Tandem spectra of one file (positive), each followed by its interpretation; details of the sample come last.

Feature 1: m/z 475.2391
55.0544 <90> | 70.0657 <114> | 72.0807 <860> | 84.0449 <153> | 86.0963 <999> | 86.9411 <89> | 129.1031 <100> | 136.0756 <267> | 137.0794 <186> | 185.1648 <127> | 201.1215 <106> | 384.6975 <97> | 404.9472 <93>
C20H35N4O9+; most likely C20H34N4O9 as [M+H]+. No structure assigned. Class: Polypeptides. Estimated probability 0.98. Elutes at 563 s. Energy setting: 50.

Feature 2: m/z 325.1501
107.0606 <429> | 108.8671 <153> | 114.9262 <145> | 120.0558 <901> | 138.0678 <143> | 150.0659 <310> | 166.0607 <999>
Ion formula C14H21N4O5+; adduct and structure open. Estimated probability 0.97. Elutes at 564 s. Energy setting: 50.

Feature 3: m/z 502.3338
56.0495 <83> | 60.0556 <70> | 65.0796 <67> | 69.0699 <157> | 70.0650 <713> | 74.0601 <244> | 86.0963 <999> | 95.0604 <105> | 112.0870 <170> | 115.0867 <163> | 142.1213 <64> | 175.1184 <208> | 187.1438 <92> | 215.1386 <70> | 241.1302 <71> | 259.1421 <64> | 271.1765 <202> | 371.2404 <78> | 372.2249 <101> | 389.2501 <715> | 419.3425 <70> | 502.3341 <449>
C22H44N7O6+; most likely C22H43N7O6 as [M+H]+. No structure assigned. Estimated probability 0.99. Elutes at 562 s. Energy setting: 50.

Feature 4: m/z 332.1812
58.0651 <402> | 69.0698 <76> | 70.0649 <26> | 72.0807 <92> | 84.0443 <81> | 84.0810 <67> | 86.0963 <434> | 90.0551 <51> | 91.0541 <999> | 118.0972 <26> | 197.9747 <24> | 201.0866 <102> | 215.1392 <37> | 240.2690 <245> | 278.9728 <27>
C14H26N3O6+; most likely C14H25N3O6 as [M+H]+. No structure assigned. Class: Polypeptides. Estimated probability 0.97. Elutes at 563 s. Energy setting: 50.
Possible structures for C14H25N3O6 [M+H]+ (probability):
  Ile-Ala-Glu, CCC(C)C(N)C(=O)NC(C)C(=O)NC(CCC(=O)O)C(=O)O: 27%
  Ala-Ile-Glu, CCC(C)C(NC(=O)C(C)N)C(=O)NC(CCC(=O)O)C(=O)O: 13%
  other: 60%

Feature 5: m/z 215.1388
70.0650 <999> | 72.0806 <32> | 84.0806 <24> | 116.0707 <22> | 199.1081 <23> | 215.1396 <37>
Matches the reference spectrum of H-Pro-Val-OH. Formula C10H18N2O3, ion [M+H]+, structure CC(C)C(NC(=O)C1CCCN1)C(=O)O. Stereochemistry is not determined. Compound class: Carboxylic acids and derivatives. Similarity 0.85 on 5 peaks. Elutes at 563 s. Energy setting: 50.

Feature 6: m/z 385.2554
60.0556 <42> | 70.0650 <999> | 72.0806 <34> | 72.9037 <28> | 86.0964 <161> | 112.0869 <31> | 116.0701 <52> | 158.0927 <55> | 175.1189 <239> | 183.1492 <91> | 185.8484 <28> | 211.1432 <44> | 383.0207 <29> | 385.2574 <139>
C17H33N6O4+; most likely C17H32N6O4 as [M+H]+. No structure assigned. Class: Polypeptides. Estimated probability 0.99. Elutes at 562 s. Energy setting: 50.
Possible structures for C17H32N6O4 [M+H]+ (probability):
  prolylisoleucylarginine, CCC(C)C(NC(=O)C1CCCN1)C(=O)NC(CCCN=C(N)N)C(=O)O: 34%
  Pro-Leu-Arg, CC(C)CC(NC(=O)C1CCCN1)C(=O)NC(CCCN=C(N)N)C(=O)O: 5%
  other: 61%

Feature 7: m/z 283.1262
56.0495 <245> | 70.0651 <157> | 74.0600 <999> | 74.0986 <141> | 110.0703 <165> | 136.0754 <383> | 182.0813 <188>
Ion formula C11H20N2NaO5+; adduct and structure open. This ion alone may not settle the call. Estimated probability 0.91. Elutes at 563 s. Energy setting: 50.

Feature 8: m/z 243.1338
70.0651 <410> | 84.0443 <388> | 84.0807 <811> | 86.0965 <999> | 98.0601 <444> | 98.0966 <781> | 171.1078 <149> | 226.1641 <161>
Ion formula C11H19N2O4+; adduct and structure open. Estimated probability 0.99. Elutes at 562 s. Energy setting: 50.

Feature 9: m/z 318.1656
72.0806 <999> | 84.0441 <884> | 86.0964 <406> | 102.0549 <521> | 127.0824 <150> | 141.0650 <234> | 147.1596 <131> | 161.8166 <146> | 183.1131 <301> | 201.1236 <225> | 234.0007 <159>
C13H24N3O6+; most likely C13H23N3O6 as [M+H]+. No structure assigned. Estimated probability 0.98. Elutes at 562 s. Energy setting: 50.
Possible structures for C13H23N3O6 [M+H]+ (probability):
  Glu-Val-Ala, CC(NC(=O)C(NC(=O)C(N)CCC(=O)O)C(C)C)C(=O)O: 22%
  other: 78%

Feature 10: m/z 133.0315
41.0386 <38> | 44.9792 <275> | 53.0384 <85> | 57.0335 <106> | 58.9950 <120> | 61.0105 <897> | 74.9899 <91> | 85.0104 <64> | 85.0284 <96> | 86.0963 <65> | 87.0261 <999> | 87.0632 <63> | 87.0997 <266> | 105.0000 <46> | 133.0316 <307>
Ion formula C5H9O2S+; adduct and structure open. Estimated probability 1.00. Elutes at 564 s. Energy setting: 50.

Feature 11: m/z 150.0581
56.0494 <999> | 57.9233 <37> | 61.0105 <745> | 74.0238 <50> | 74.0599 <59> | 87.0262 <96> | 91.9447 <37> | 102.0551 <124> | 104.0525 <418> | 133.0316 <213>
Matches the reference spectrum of Methionine. Formula C5H11NO2S, ion [M+H]+, structure CSCCC(N)C(=O)O. (Organic acids and derivatives > Carboxylic acids and derivatives). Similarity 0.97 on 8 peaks. Elutes at 562 s. Energy setting: 50.

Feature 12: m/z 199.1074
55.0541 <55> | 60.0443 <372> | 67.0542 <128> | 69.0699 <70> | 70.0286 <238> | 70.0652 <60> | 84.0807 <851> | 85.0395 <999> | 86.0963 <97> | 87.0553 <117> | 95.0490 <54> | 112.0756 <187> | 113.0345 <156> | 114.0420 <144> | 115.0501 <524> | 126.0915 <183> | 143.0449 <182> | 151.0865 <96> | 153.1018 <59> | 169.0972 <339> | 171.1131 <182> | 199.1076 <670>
Ion formula C9H15N2O3+; adduct and structure open. Estimated probability 0.99. Elutes at 564 s. Energy setting: 50.

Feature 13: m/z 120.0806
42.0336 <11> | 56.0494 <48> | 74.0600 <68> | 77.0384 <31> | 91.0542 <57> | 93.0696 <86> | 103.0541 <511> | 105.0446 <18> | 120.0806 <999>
Ion formula C8H10N+; adduct and structure open. Possibly formed in the source. Estimated probability 1.00. Elutes at 561 s. Energy setting: 50.

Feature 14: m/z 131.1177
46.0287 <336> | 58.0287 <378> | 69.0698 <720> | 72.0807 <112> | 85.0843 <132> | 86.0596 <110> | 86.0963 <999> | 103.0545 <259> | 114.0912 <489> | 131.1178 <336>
C6H15N2O+; most likely C6H14N2O as [M+H]+. No structure assigned. Class: Carboxylic acids and derivatives. Estimated probability 0.97. Elutes at 564 s. Energy setting: 50.
Possible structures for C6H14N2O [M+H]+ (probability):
  N-(5-aminopentyl)formamide, NCCCCCNC=O: 45%
  other: 55%

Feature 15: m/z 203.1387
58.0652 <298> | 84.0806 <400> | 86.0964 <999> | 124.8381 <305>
Ion formula C9H19N2O3+; adduct and structure open. Class: Carboxylic acids and derivatives. Estimated probability 1.00. Elutes at 562 s. Energy setting: 50.
Possible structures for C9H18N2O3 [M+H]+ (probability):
  Leu-ala, CC(C)CC(N)C(=O)NC(C)C(=O)O: 7%
  Ala-Ile, CCC(C)C(NC(=O)C(C)N)C(=O)O: 4%
  H-ile-ala-oh, CCC(C)C(N)C(=O)NC(C)C(=O)O: 3%
  other: 86%

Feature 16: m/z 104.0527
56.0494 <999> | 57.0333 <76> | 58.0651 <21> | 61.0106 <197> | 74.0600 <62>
Ion formula C4H10NS+; adduct and structure open. Possibly formed in the source. Estimated probability 1.00. Elutes at 563 s. Energy setting: 50.

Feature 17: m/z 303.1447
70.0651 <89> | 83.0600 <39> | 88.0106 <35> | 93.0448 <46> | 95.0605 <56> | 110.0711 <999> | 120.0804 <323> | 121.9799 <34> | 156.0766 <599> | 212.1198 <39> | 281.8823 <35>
No annotation. Elutes at 564 s. Energy setting: 50.

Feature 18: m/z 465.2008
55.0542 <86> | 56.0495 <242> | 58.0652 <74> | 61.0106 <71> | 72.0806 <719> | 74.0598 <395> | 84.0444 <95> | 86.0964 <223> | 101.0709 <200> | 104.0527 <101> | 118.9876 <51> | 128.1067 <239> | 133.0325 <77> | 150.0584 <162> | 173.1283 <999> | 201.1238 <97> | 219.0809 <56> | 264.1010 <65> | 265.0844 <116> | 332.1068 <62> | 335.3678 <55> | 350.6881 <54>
C18H33N4O8S+; most likely C18H32N4O8S as [M+H]+. No structure assigned. Class: Carboxylic acids and derivatives. Estimated probability 0.97. Elutes at 562 s. Energy setting: 50.
Possible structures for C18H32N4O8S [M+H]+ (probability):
  CSCCC(NC(=O)C(CC(=O)O)NC(=O)C(NC(=O)C(N)C(C)O)C(C)C)C(=O)O (in silico): 6%
  CSCCC(NC(=O)CC(NC(=O)C(NC(=O)C(N)C(C)O)C(C)C)C(=O)O)C(=O)O (in silico): 5%
  other: 89%

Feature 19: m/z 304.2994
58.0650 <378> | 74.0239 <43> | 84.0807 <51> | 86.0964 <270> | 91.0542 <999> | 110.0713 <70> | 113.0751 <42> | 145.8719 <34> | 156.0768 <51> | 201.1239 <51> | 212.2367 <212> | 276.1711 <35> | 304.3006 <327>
Benzododecinium, CCCCCCCCCCCC[N+](C)(C)Cc1ccccc1 or a close isomer (C21H38N, [M]+). Class: Benzene and substituted derivatives. Estimated probability 0.94. Elutes at 563 s. Energy setting: 50.
Possible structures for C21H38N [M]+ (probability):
  Benzododecinium, CCCCCCCCCCCC[N+](C)(C)Cc1ccccc1: 94%
  other: 6%

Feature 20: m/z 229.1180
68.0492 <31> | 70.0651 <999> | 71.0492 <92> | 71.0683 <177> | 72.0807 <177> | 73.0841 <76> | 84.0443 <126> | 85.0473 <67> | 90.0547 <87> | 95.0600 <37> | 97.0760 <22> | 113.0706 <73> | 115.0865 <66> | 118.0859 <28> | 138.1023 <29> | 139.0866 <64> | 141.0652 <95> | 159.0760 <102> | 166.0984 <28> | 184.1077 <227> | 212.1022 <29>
Ion formula C10H17N2O4+; adduct and structure open. Class: Carboxylic acids and derivatives. Estimated probability 0.95. Elutes at 564 s. Energy setting: 50.

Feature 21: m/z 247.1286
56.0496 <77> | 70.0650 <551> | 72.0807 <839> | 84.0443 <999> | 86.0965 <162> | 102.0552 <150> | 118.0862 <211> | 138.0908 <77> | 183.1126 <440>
C10H19N2O5+; most likely C10H18N2O5 as [M+H]+. No structure assigned. Class: Carboxylic acids and derivatives. Estimated probability 1.00. Elutes at 563 s. Energy setting: 50.
Possible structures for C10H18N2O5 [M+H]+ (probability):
  H-glu-val-oh, CC(C)C(NC(=O)C(N)CCC(=O)O)C(=O)O: 41%
  gamma-glutamylvaline, CC(C)C(NC(=O)CCC(N)C(=O)O)C(=O)O: 10%
  other: 49%

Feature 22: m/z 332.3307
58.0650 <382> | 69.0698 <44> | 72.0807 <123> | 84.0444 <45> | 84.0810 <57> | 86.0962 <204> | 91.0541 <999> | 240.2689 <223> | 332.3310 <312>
Benzyl-dimethyl-tetradecylammonium, CCCCCCCCCCCCCC[N+](C)(C)Cc1ccccc1 or a close isomer (C23H42N, [M]+). Class: Benzene and substituted derivatives. Estimated probability 0.93. Elutes at 564 s. Energy setting: 50.
Possible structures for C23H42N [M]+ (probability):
  Benzyl-dimethyl-tetradecylammonium, CCCCCCCCCCCCCC[N+](C)(C)Cc1ccccc1: 93%
  other: 7%

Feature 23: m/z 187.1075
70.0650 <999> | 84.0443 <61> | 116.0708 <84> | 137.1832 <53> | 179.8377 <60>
C8H15N2O3+; most likely C8H14N2O3 as [M+H]+. No structure assigned. Class: Carboxylic acids and derivatives. Estimated probability 0.97. Elutes at 563 s. Energy setting: 50.
Possible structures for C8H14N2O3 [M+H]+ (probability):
  Alanyl-proline, CC(N)C(=O)N1CCCC1C(=O)O: 48%
  H-pro-ala-oh, CC(NC(=O)C1CCCN1)C(=O)O: 5%
  other: 47%

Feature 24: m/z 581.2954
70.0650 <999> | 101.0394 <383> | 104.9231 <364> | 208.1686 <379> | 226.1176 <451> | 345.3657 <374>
No confident match or formula. Elutes at 562 s. Energy setting: 50.

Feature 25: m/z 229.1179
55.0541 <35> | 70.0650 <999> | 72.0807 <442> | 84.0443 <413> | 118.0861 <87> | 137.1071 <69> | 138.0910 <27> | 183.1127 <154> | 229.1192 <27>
Formula C10H16N2O4, ion [M+H]+. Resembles Pyroglutamylvaline (CC(C)C(NC(=O)C1CCC(=O)N1)C(=O)O) but not peak for peak; possibly an isomer. Belongs to Carboxylic acids and derivatives. Elutes at 562 s. Energy setting: 50.

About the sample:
Organism: Escherichia coli
Mass spectrometer: Thermo Orbitrap Exploris 240
Sample metadata: time: 4 h; treatment: untreated growth control; material: culture supernatant; strain: clinical isolate
Study: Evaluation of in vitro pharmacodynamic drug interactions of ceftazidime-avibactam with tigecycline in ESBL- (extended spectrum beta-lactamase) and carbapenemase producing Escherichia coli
